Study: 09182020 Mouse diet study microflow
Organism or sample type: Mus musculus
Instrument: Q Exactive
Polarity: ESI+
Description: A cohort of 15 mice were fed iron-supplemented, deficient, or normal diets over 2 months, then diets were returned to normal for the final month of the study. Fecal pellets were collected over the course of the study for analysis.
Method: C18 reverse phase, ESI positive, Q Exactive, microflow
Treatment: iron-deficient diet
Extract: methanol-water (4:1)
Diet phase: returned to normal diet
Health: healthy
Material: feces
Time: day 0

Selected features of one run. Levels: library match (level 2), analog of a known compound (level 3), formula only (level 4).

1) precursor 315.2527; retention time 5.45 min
[79.055, 51] (C6H7+)
[81.071, 313] (C6H9+)
[93.070, 101] (C7H9+)
[95.086, 347] (C7H11+)
[107.086, 85] (C8H11+)
[109.102, 232] (C8H13+)
[121.101, 171]
[123.117, 142] (C9H15+)
[133.101, 66] (C10H13+)
[135.117, 99] (C10H15+)
[137.133, 52] (C10H17+)
[139.112, 53] (C9H15O+)
[147.117, 74] (C11H15+)
[149.133, 56] (C11H17+)
[161.133, 69] (C12H17+)
[173.132, 49] (C13H17+)
[243.211, 117] (C18H27+)
[261.221, 404] (C18H29O+)
[269.100, 89]
[279.232, 999] (C18H31O2+)
[287.111, 49]
[297.242, 208] (C18H33O3+)
What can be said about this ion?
Ion C18H35O4+, likely [M+H]+ of C18H34O4; structure open. Confidence 0.82.
Chance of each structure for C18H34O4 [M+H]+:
  18-hydroxy-(9,10)-epoxy-octadecanoate, O=C(O)CCCCCCCC1OC1CCCCCCCCO, p=10%
  none of these, p=90%

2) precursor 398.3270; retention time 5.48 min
[81.070, 25]
[83.086, 21]
[85.029, 999] (C4H5O2+)
[95.086, 33]
[107.086, 22]
[109.102, 21]
[121.101, 32]
[135.117, 40] (C10H15+)
[144.102, 45] (C7H14NO2+)
[149.133, 27]
[161.132, 21]
[219.211, 23]
[237.222, 24]
[243.211, 21]
[321.258, 26]
[339.252, 65]
[357.279, 181]
[398.326, 794] (C23H44NO4+ (precursor))
Identity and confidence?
CAR 16:1, C23H43NO4, [M+H]+; acylcarnitine by its class-specific fragments. The chain is known only by its carbons and double bonds.

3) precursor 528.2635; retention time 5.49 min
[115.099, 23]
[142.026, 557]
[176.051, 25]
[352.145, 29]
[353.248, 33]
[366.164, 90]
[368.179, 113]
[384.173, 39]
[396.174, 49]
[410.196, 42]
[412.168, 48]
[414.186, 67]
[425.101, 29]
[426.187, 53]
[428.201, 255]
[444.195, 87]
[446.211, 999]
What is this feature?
Unknown.

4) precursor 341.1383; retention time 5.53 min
[107.050, 23] (C7H7O+)
[121.065, 50] (C8H9O+)
[141.018, 22]
[141.959, 24]
[147.044, 57] (C9H7O2+)
[165.018, 869] (C8H5O4+)
[179.034, 31] (C9H7O4+)
[183.029, 999] (C8H7O5+)
[191.034, 75] (C10H7O4+)
[221.080, 48]
[270.279, 50]
[282.279, 40]
[285.076, 941] (C16H13O5+)
[300.290, 186]
[341.138, 563] (C20H21O5+ (precursor))
What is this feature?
Tentative: 8-Prenylnaringenin (C20H20O5, [M+H]+), CC(C)=CCc1c(O)cc(O)c2c1OC(c1ccc(O)cc1)CC2=O, or a close isomer.

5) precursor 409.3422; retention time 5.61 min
[81.071, 21]
[84.081, 999] (C5H10N+)
[129.102, 30]
[130.087, 129] (C6H12NO2+)
[147.113, 69] (C6H15N2O2+)
[346.311, 132] (C23H40NO+)
[356.268, 39]
[409.343, 415] (C24H45N2O3+ (precursor))
Which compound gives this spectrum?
Ion C24H45N2O3+, likely [M+H]+ of C24H44N2O3; structure open. Confidence 0.99.
